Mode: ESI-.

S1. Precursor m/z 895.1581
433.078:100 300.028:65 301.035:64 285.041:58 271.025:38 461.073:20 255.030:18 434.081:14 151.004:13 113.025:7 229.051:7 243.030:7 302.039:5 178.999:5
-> Not annotated. Collision energy 27.5.

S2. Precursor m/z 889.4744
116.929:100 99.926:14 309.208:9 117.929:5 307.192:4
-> Unknown. Collision energy 27.5.

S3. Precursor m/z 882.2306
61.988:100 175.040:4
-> Unknown. Collision energy 27.5.

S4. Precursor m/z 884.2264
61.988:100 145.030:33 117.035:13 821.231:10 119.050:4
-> Unknown. Collision energy 27.5.

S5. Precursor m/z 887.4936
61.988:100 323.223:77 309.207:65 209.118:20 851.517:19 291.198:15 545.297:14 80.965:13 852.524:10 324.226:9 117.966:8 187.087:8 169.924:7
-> No confident match or formula. Collision energy 27.5.

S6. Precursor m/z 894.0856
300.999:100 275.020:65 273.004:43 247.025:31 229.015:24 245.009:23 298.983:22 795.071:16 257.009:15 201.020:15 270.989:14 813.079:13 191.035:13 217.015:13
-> Unknown. Collision energy 27.5.

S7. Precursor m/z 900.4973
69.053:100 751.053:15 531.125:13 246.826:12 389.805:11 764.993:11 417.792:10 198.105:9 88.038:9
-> No confident match or formula. Collision energy 27.5.

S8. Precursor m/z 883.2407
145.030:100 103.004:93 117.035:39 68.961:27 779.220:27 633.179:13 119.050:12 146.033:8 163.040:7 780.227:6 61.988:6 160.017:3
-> No confident match or formula. Collision energy 27.5.

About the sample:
Organism listed for the study: Persicaria chinensis
Mass spectrometer: Q Exactive
Data set: Reference metabolome of Persicaria chinensis, several tissues, redundant spectra removed
